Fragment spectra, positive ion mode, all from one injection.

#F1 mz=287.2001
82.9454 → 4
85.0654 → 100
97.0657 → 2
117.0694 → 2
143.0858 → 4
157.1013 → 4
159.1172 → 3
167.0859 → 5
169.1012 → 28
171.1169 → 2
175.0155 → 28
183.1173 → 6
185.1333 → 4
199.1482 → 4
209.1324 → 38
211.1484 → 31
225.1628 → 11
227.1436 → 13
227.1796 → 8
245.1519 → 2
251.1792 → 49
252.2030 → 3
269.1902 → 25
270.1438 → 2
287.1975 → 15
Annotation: Composition C19H27O2+; not identified further. Observed at 10.2 min.
Peak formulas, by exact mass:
- m/z 85.0654 C5H9O+
- m/z 157.1013 C12H13+
- m/z 169.1012 C13H13+
- m/z 183.1173 C14H15+
- m/z 185.1333 C14H17+
- m/z 199.1482 C15H19+ (C4H8O2 lost)
- m/z 209.1324 C16H17+ (C3H10O2 lost)
- m/z 211.1484 C16H19+ (C3H8O2 lost)
- m/z 227.1436 C16H19O+ (C3H8O lost)
- m/z 227.1796 C17H23+ (C2H4O2 lost)
- m/z 251.1792 C19H23+ (2 H2O lost)
- m/z 269.1902 C19H25O+ (H2O lost)

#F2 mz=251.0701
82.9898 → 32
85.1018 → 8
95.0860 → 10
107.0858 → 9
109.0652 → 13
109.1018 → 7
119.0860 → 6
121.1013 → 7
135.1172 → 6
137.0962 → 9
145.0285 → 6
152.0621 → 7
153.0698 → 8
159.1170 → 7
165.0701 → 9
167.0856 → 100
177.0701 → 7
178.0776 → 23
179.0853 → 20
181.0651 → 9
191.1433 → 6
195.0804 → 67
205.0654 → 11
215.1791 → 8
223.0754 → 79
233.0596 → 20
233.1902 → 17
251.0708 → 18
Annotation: Composition C16H11O3+; not identified further. Observed at 10.3 min.
Peak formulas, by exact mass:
- m/z 145.0285 C9H5O2+
- m/z 153.0698 C12H9+ (C4H2O3 lost)
- m/z 165.0701 C13H9+ (C3H2O3 lost)
- m/z 167.0856 C13H11+ (C3O3 lost)
- m/z 177.0701 C14H9+ (C2H2O3 lost)
- m/z 178.0776 C14H10+•
- m/z 179.0853 C14H11+ (C2O3 lost)
- m/z 181.0651 C13H9O+ (C3H2O2 lost)
- m/z 195.0804 C14H11O+ (C2O2 lost)
- m/z 205.0654 C15H9O+ (CH2O2 lost)
- m/z 223.0754 C15H11O2+ (CO lost)
- m/z 233.0596 C16H9O2+ (H2O lost)
- m/z 251.0708 precursor

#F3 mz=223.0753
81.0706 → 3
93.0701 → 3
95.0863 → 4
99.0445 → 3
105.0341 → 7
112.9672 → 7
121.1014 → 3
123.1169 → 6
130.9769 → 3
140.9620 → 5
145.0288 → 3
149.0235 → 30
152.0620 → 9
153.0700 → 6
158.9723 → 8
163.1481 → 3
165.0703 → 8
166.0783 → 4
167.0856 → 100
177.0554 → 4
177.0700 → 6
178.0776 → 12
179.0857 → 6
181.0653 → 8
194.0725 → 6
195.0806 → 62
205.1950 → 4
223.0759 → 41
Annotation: Composition C15H11O2+; not identified further. Observed at 10.3 min.
Peak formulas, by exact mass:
- m/z 105.0341 C7H5O+
- m/z 153.0700 C12H9+ (C3H2O2 lost)
- m/z 165.0703 C13H9+ (C2H2O2 lost)
- m/z 167.0856 C13H11+ (C2O2 lost)
- m/z 177.0700 C14H9+ (CH2O2 lost)
- m/z 178.0776 C14H10+•
- m/z 179.0857 C14H11+ (CO2 lost)
- m/z 181.0653 C13H9O+ (C2H2O lost)
- m/z 195.0806 C14H11O+ (CO lost)
- m/z 223.0759 precursor

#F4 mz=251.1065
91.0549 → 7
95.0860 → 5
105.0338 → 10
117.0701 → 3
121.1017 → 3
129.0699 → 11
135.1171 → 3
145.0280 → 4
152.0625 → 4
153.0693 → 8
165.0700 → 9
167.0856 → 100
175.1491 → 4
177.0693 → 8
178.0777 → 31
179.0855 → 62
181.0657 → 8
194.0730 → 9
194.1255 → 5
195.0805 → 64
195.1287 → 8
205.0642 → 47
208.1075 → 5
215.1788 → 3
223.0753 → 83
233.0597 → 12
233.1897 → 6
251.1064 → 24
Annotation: Composition C17H15O2+; not identified further. Observed at 10.3 min.
Peak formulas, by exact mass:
- m/z 91.0549 C7H7+
- m/z 105.0338 C7H5O+
- m/z 129.0699 C10H9+
- m/z 153.0693 C12H9+ (C5H6O2 lost)
- m/z 165.0700 C13H9+ (C4H6O2 lost)
- m/z 167.0856 C13H11+ (C4H4O2 lost)
- m/z 177.0693 C14H9+ (C3H6O2 lost)
- m/z 178.0777 C14H10+•
- m/z 179.0855 C14H11+ (C3H4O2 lost)
- m/z 181.0657 C13H9O+ (C4H6O lost)
- m/z 195.0805 C14H11O+ (C3H4O lost)
- m/z 205.0642 C15H9O+ (C2H6O lost)
- m/z 223.0753 C15H11O2+ (C2H4 lost)
- m/z 251.1064 precursor

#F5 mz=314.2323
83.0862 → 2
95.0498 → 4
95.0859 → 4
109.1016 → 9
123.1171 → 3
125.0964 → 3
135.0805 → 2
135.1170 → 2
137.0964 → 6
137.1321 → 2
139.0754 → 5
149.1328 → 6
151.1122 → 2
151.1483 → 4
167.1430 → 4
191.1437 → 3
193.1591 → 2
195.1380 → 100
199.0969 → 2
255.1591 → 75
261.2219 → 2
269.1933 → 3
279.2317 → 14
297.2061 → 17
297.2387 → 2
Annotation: Composition C17H32NO4+; not identified further. Observed at 10.3 min.
Peak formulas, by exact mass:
- m/z 109.1016 C8H13+
- m/z 137.0964 C9H13O+
- m/z 139.0754 C8H11O2+
- m/z 149.1328 C11H17+
- m/z 151.1483 C11H19+
- m/z 195.1380 C12H19O2+
- m/z 255.1591 C14H23O4+ (C3H9N lost)
- m/z 297.2061 C17H29O4+ (NH3 lost)

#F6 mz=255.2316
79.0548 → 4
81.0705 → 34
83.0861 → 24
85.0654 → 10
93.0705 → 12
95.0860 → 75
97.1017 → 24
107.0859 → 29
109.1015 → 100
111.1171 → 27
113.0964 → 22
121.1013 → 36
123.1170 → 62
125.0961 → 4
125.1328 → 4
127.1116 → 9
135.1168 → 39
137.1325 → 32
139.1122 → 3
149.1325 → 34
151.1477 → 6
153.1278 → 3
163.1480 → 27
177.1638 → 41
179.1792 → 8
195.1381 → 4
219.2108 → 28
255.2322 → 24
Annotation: Composition C16H31O2+; not identified further. Observed at 10.3 min.
Peak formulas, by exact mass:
- m/z 81.0705 C6H9+
- m/z 83.0861 C6H11+
- m/z 85.0654 C5H9O+
- m/z 93.0705 C7H9+
- m/z 95.0860 C7H11+
- m/z 97.1017 C7H13+
- m/z 107.0859 C8H11+
- m/z 109.1015 C8H13+
- m/z 111.1171 C8H15+
- m/z 113.0964 C7H13O+
- m/z 121.1013 C9H13+
- m/z 123.1170 C9H15+
- m/z 127.1116 C8H15O+
- m/z 135.1168 C10H15+
- m/z 137.1325 C10H17+
- m/z 151.1477 C11H19+
- m/z 177.1638 C13H21+ (C3H10O2 lost)
- m/z 179.1792 C13H23+ (C3H8O2 lost)
- m/z 219.2108 C16H27+ (2 H2O lost)
- m/z 255.2322 precursor

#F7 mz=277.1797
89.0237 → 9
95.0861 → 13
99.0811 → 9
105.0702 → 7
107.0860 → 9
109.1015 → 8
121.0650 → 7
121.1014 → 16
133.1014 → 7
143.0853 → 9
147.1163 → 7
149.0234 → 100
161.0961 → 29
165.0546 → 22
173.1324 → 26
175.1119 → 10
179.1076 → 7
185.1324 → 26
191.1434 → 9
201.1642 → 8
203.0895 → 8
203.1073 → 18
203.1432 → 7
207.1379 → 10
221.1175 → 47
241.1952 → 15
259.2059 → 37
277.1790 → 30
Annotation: Composition C17H25O3+; not identified further. Observed at 10.4 min.
Peak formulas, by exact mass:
- m/z 89.0237 C3H5O3+
- m/z 95.0861 C7H11+
- m/z 99.0811 C6H11O+
- m/z 105.0702 C8H9+
- m/z 107.0860 C8H11+
- m/z 109.1015 C8H13+
- m/z 121.0650 C8H9O+
- m/z 121.1014 C9H13+
- m/z 133.1014 C10H13+
- m/z 143.0853 C11H11+
- m/z 147.1163 C11H15+
- m/z 149.0234 C8H5O3+
- m/z 161.0961 C11H13O+
- m/z 165.0546 C9H9O3+
- m/z 173.1324 C13H17+
- m/z 175.1119 C12H15O+
- m/z 179.1076 C11H15O2+ (C6H10O lost)
- m/z 185.1324 C14H17+ (C3H8O3 lost)
- m/z 191.1434 C13H19O+ (C4H6O2 lost)
- m/z 201.1642 C15H21+ (C2H4O3 lost)
- m/z 203.1073 C13H15O2+ (C4H10O lost)
- m/z 203.1432 C14H19O+ (C3H6O2 lost)
- m/z 207.1379 C13H19O2+ (C4H6O lost)
- m/z 221.1175 C13H17O3+ (C4H8 lost)
- m/z 277.1790 precursor

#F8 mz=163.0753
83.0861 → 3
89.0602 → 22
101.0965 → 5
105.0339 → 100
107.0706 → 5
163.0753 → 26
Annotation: Composition C10H11O2+; not identified further. Observed at 10.4 min.
Peak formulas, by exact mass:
- m/z 105.0339 C7H5O+ (C3H6O lost)
- m/z 163.0753 precursor

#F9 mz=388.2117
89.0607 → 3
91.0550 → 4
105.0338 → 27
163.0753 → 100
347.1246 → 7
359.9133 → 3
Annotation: Composition C22H30NO5+; not identified further. Observed at 10.4 min.
Peak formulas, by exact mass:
- m/z 91.0550 C7H7+
- m/z 105.0338 C7H5O+
- m/z 163.0753 C10H11O2+

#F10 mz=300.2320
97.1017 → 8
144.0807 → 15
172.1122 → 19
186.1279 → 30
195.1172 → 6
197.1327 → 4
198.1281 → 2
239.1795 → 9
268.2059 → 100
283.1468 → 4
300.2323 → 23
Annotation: C20H30NO+; most likely C20H29NO as [M+H]+. No structure assigned. Observed at 10.7 min.
Peak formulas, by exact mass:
- m/z 97.1017 C7H13+
- m/z 144.0807 C10H10N+
- m/z 172.1122 C12H14N+
- m/z 186.1279 C13H16N+
- m/z 197.1327 C15H17+
- m/z 239.1795 C18H23+ (C2H7NO lost)
- m/z 268.2059 C19H26N+ (CH4O lost)
- m/z 300.2323 precursor
Structure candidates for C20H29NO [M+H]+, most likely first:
- 7% CON=C1c2cc(C(C)C)ccc2C2(C)CCCC(C)(C)C12
- 4% CON=C1CC2C(C)CCCC2(C)c2ccc(C(C)C)cc21 (in silico)
- 89% none of these

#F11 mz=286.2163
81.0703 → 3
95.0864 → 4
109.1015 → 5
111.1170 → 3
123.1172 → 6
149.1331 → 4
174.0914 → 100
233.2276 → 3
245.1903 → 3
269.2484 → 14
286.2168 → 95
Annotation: Composition C19H28NO+; not identified further. Observed at 10.7 min.
Peak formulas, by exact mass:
- m/z 109.1015 C8H13+
- m/z 123.1172 C9H15+
- m/z 174.0914 C11H12NO+
- m/z 286.2168 precursor

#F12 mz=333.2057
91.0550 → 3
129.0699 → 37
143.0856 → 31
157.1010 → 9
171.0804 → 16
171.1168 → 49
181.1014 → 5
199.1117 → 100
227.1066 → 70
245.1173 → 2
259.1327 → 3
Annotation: Composition C20H29O4+; not identified further. Observed at 10.7 min.
Peak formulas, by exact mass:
- m/z 129.0699 C10H9+
- m/z 143.0856 C11H11+
- m/z 157.1010 C12H13+
- m/z 171.0804 C12H11O+
- m/z 171.1168 C13H15+
- m/z 181.1014 C14H13+
- m/z 199.1117 C14H15O+

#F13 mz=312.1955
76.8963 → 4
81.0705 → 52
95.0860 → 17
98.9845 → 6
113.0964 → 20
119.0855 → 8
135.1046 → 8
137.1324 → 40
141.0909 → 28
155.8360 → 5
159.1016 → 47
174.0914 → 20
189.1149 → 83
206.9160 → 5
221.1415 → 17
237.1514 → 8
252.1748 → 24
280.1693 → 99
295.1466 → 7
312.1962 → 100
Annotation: Best ion formula, uncertain: C20H26NO2+. Observed at 10.7 min.
Peak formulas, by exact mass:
- m/z 81.0705 C6H9+
- m/z 95.0860 C7H11+
- m/z 113.0964 C7H13O+
- m/z 119.0855 C9H11+
- m/z 137.1324 C10H17+
- m/z 141.0909 C8H13O2+
- m/z 174.0914 C11H12NO+
- m/z 189.1149 C12H15NO+•
- m/z 221.1415 C13H19NO2+•
- m/z 252.1748 C18H22N+ (C2H4O2 lost)
- m/z 280.1693 C19H22NO+ (CH4O lost)
- m/z 312.1962 precursor

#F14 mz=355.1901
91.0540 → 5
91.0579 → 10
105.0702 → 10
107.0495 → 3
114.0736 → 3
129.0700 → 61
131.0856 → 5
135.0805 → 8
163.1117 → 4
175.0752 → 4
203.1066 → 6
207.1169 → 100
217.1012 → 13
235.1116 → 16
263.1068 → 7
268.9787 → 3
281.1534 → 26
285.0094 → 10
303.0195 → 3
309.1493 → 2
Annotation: C22H27O4+; most likely C22H26O4 as [M+H]+. No structure assigned. Observed at 10.7 min.
Peak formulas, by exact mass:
- m/z 91.0540 C7H7+
- m/z 105.0702 C8H9+
- m/z 129.0700 C10H9+
- m/z 131.0856 C10H11+
- m/z 135.0805 C9H11O+
- m/z 175.0752 C11H11O2+
- m/z 203.1066 C13H15O2+
- m/z 207.1169 C16H15+
- m/z 235.1116 C17H15O+
- m/z 281.1534 C19H21O2+ (C3H6O2 lost)
Structure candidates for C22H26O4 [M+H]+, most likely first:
- 10% CCOC(=O)C(CCC(C(=O)OCC)c1ccccc1)c1ccccc1 (in silico)
- 90% none of these

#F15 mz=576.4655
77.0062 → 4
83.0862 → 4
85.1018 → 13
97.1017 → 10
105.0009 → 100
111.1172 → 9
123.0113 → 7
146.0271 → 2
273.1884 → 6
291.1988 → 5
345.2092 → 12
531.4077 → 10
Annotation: C32H66NO5S+; most likely C32H62O5S as [M+NH4]+. No structure assigned. Observed at 11.2 min.
Peak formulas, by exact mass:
- m/z 77.0062 C2H5OS+
- m/z 85.1018 C6H13+
- m/z 97.1017 C7H13+
- m/z 105.0009 C3H5O2S+
- m/z 111.1172 C8H15+
- m/z 123.0113 C3H7O3S+
- m/z 273.1884 C15H29O2S+
- m/z 291.1988 C15H31O3S+
- m/z 531.4077 C30H59O5S+ (C2H7N lost)

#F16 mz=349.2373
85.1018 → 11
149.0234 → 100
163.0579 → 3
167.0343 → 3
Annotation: C21H33O4+; most likely C21H32O4 as [M+H]+. No structure assigned. Class: Benzene and substituted derivatives. Observed at 11.3 min.
Peak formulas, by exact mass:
- m/z 85.1018 C6H13+
- m/z 149.0234 C8H5O3+
Structure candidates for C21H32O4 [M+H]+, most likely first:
- 12% 2-tridecoxycarbonylbenzoic acid, CCCCCCCCCCCCCOC(=O)c1ccccc1C(=O)O
- 3% 2-O-decan-2-yl 1-O-propyl benzene-1,2-dicarboxylate, CCCCCCCCC(C)OC(=O)c1ccccc1C(=O)OCCC
- 85% none of these

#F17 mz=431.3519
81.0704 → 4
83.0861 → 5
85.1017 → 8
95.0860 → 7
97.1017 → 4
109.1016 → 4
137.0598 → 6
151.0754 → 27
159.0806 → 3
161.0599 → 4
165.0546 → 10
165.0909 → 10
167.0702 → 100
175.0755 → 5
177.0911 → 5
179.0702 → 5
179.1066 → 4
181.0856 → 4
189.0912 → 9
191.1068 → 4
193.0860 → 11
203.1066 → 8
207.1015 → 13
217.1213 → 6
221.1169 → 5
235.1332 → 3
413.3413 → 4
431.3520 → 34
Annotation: Composition C28H47O3+; not identified further. Class: Prenol lipids. Observed at 11.3 min.
Peak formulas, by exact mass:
- m/z 81.0704 C6H9+
- m/z 83.0861 C6H11+
- m/z 85.1017 C6H13+
- m/z 95.0860 C7H11+
- m/z 137.0598 C8H9O2+
- m/z 151.0754 C9H11O2+
- m/z 161.0599 C10H9O2+
- m/z 165.0546 C9H9O3+
- m/z 165.0909 C10H13O2+
- m/z 167.0702 C9H11O3+
- m/z 175.0755 C11H11O2+
- m/z 177.0911 C11H13O2+
- m/z 179.0702 C10H11O3+
- m/z 179.1066 C11H15O2+
- m/z 181.0856 C10H13O3+
- m/z 189.0912 C12H13O2+
- m/z 191.1068 C12H15O2+
- m/z 193.0860 C11H13O3+
- m/z 203.1066 C13H15O2+
- m/z 207.1015 C12H15O3+
- m/z 221.1169 C13H17O3+
- m/z 413.3413 C28H45O2+ (H2O lost)
- m/z 431.3520 precursor

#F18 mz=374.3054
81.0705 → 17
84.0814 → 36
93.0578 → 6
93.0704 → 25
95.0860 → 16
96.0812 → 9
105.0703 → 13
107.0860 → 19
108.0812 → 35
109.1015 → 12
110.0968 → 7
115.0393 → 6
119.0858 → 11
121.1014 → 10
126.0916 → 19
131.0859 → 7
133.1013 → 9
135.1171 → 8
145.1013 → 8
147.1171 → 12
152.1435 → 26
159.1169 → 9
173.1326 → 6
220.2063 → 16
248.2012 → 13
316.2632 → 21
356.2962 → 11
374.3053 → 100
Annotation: Composition C24H40NO2+; not identified further. Observed at 11.7 min.
Peak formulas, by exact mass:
- m/z 81.0705 C6H9+
- m/z 84.0814 C5H10N+
- m/z 93.0578 C6H7N+•
- m/z 93.0704 C7H9+
- m/z 95.0860 C7H11+
- m/z 96.0812 C6H10N+
- m/z 105.0703 C8H9+
- m/z 107.0860 C8H11+
- m/z 108.0812 C7H10N+
- m/z 109.1015 C8H13+
- m/z 110.0968 C7H12N+
- m/z 119.0858 C9H11+
- m/z 121.1014 C9H13+
- m/z 126.0916 C7H12NO+
- m/z 131.0859 C10H11+
- m/z 133.1013 C10H13+
- m/z 135.1171 C10H15+
- m/z 145.1013 C11H13+
- m/z 147.1171 C11H15+
- m/z 152.1435 C10H18N+
- m/z 159.1169 C12H15+
- m/z 173.1326 C13H17+
- m/z 220.2063 C15H26N+
- m/z 248.2012 C16H26NO+
- m/z 316.2632 C21H34NO+ (C3H6O lost)
- m/z 356.2962 C24H38NO+ (H2O lost)
- m/z 374.3053 precursor

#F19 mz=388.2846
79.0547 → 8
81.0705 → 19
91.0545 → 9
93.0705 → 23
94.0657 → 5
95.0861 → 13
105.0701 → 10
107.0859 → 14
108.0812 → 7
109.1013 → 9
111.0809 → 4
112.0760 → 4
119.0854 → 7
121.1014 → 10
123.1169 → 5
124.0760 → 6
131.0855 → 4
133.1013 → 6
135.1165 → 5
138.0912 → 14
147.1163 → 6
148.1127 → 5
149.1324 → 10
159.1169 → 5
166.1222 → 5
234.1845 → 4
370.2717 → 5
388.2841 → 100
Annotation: Composition C24H38NO3+; not identified further. Observed at 11.7 min.
Peak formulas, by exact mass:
- m/z 79.0547 C6H7+
- m/z 81.0705 C6H9+
- m/z 91.0545 C7H7+
- m/z 93.0705 C7H9+
- m/z 94.0657 C6H8N+
- m/z 95.0861 C7H11+
- m/z 105.0701 C8H9+
- m/z 107.0859 C8H11+
- m/z 108.0812 C7H10N+
- m/z 109.1013 C8H13+
- m/z 111.0809 C7H11O+
- m/z 112.0760 C6H10NO+
- m/z 119.0854 C9H11+
- m/z 121.1014 C9H13+
- m/z 123.1169 C9H15+
- m/z 124.0760 C7H10NO+
- m/z 131.0855 C10H11+
- m/z 133.1013 C10H13+
- m/z 135.1165 C10H15+
- m/z 138.0912 C8H12NO+
- m/z 147.1163 C11H15+
- m/z 148.1127 C10H14N+
- m/z 149.1324 C11H17+
- m/z 159.1169 C12H15+
- m/z 166.1222 C10H16NO+
- m/z 388.2841 precursor

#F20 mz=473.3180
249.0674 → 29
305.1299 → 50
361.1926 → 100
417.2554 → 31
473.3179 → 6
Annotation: C29H46O3P+; most likely C29H45O3P as [M+H]+. No structure assigned. Class: Benzene and substituted derivatives. Observed at 11.9 min.
Peak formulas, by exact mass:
- m/z 249.0674 C13H14O3P+
- m/z 305.1299 C17H22O3P+
- m/z 361.1926 C21H30O3P+
- m/z 417.2554 C25H38O3P+ (C4H8 lost)
- m/z 473.3179 precursor
Structure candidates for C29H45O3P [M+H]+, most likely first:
- 25% CC(C)(C)c1ccc(OP(C)(=O)Oc2ccc(C(C)(C)C)cc2C(C)(C)C)c(C(C)(C)C)c1
- 14% bis(2,4-ditert-butylphenyl) methyl phosphite, COP(Oc1ccc(C(C)(C)C)cc1C(C)(C)C)Oc1ccc(C(C)(C)C)cc1C(C)(C)C
- 11% Cc1cc(C(C)(C)C)c(OP(O)Oc2ccc(C(C)(C)C)cc2C(C)(C)C)c(C(C)(C)C)c1
- 50% none of these

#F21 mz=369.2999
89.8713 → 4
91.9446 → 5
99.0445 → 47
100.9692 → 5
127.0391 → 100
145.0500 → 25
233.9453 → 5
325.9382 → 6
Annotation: C22H41O4+; most likely C22H40O4 as [M+H]+. No structure assigned. Class: Fatty Acyls. Observed at 11.9 min.
Peak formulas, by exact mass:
- m/z 99.0445 C5H7O2+
- m/z 127.0391 C6H7O3+
- m/z 145.0500 C6H9O4+

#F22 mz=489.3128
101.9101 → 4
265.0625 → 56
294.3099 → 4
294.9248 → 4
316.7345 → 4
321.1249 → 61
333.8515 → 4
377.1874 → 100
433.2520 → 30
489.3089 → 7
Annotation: C29H46O4P+; most likely C29H45O4P as [M+H]+. No structure assigned. Class: Organic phosphoric acids and derivatives. Observed at 11.9 min.
Peak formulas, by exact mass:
- m/z 265.0625 C13H14O4P+
- m/z 321.1249 C17H22O4P+
- m/z 377.1874 C21H30O4P+
- m/z 433.2520 C25H38O4P+ (C4H8 lost)
- m/z 489.3089 precursor
Structure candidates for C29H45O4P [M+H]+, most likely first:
- 30% bis(2,4-ditert-butylphenyl) methyl phosphate, COP(=O)(Oc1ccc(C(C)(C)C)cc1C(C)(C)C)Oc1ccc(C(C)(C)C)cc1C(C)(C)C
- 8% Cc1cc(C(C)(C)C)c(OP(=O)(O)Oc2ccc(C(C)(C)C)cc2C(C)(C)C)c(C(C)(C)C)c1 (in silico)
- 62% none of these

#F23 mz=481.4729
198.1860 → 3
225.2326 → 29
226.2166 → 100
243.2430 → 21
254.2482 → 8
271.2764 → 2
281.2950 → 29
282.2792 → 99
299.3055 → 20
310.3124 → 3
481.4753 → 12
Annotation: C30H61N2O2+; most likely C30H60N2O2 as [M+H]+. No structure assigned. Observed at 12.1 min.
Peak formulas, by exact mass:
- m/z 225.2326 C14H29N2+
- m/z 226.2166 C14H28NO+
- m/z 243.2430 C14H31N2O+
- m/z 254.2482 C16H32NO+
- m/z 281.2950 C18H37N2+
- m/z 282.2792 C18H36NO+
- m/z 299.3055 C18H39N2O+
- m/z 481.4753 precursor
Structure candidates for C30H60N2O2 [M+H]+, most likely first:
- 18% CCCCCCCCCCCCCCCC(=O)NCCNC(=O)CCCCCCCCCCC (in silico)
- 82% none of these

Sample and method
Source given for the study: environmental samples
Mass spectrometer: Q Exactive
This injection: method: acidic mobile phase; setting: surface seawater, pier; material: seawater dissolved organic matter
Data set: 2D-DOM I
Keywords: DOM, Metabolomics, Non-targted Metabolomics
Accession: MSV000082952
